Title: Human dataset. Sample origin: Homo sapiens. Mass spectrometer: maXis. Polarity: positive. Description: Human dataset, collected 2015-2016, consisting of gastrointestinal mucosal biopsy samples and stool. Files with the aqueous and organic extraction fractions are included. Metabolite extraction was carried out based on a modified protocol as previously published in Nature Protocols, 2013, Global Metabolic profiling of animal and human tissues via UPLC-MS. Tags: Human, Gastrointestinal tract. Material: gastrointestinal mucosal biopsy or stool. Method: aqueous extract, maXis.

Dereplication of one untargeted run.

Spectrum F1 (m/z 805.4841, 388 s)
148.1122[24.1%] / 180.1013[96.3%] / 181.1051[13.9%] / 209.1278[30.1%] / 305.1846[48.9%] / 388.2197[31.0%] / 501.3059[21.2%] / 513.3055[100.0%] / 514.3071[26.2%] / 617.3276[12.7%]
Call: Not annotated.

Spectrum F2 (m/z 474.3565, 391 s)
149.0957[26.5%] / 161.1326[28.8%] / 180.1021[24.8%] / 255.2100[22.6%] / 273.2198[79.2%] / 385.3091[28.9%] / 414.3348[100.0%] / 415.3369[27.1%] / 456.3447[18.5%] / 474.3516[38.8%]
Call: Composition C29H48NO4+; not identified further. Likely class: Steroids and steroid derivatives. Estimated probability 0.99.

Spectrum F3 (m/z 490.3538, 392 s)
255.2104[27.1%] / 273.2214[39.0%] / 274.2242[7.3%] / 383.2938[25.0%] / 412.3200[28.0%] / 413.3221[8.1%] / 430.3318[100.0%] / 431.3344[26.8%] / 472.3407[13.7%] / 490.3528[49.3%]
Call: C29H48NO5+; most likely C29H47NO5 as [M+H]+. No structure assigned. Estimated probability 0.94.
Structure candidates for C29H47NO5 [M+H]+, most likely first: CC(=O)OC1CC(CO)CNC12OC1CC3C4CCC5CC(O)CCC5(C)C4CCC3(C)C1C2C (in silico), p=0.15 | CC(=O)OC1CCC2(C)C(CCC3C2CCC2(C)C3CC3OC4(NCC(CO)CC4O)C(C)C32)C1 (in silico), p=0.03 | not listed, p=0.82

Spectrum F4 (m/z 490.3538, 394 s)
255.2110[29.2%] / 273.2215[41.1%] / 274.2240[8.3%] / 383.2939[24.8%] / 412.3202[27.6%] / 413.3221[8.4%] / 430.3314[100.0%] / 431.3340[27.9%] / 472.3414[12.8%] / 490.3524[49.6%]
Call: C29H48NO5+; most likely C29H47NO5 as [M+H]+. No structure assigned. Likely class: Steroids and steroid derivatives. Estimated probability 0.94.
Structure candidates for C29H47NO5 [M+H]+, most likely first: CC(=O)OC1CC(CO)CNC12OC1CC3C4CCC5CC(O)CCC5(C)C4CCC3(C)C1C2C (in silico), p=0.15 | CC(=O)OC1CCC2(C)C(CCC3C2CCC2(C)C3CC3OC4(NCC(CO)CC4O)C(C)C32)C1 (in silico), p=0.03 | not listed, p=0.82

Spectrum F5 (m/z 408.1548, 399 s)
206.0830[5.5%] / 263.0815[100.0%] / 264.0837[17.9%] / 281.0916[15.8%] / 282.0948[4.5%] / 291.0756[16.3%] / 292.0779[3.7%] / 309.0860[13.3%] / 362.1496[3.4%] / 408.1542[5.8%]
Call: C22H22N3O5+; most likely C22H21N3O5 as [M+H]+. No structure assigned. Estimated probability 0.92.
Structure candidates for C22H21N3O5 [M+H]+, most likely first: CC(C)C(NC(=O)c1cc2c([nH]c3ccccc32)c(-c2ccc(CO)o2)n1)C(=O)O (in silico), p=0.23 | not listed, p=0.77

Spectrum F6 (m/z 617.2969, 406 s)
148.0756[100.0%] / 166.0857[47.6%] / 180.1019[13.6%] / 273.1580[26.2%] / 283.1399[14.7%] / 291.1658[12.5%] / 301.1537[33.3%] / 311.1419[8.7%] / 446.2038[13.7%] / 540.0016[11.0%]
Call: C34H41N4O7+; most likely C34H40N4O7 as [M+H]+. No structure assigned. Likely class: Tetrapyrroles and derivatives. Estimated probability 0.92.
Structure candidates for C34H40N4O7 [M+H]+, most likely first: CCC1=C(C)C(Cc2[nH]c(C3c4[nH]c(Cc5[nH]c(C=O)c(C)c5CC)c(C)c4C(=O)C3C(=O)O)c(CCC(=O)O)c2C)NC1=O (in silico), p=0.17 | not listed, p=0.83

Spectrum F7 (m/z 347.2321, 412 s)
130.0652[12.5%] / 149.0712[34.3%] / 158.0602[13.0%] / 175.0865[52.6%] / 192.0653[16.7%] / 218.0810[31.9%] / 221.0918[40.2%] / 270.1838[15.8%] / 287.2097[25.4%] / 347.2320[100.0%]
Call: Composition C20H31N2O3+; not identified further. Estimated probability 0.99.

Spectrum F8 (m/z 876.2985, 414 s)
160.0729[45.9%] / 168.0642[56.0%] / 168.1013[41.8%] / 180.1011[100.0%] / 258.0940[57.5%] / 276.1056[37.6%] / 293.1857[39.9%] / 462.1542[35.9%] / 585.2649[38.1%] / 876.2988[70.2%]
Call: No confident match or formula.
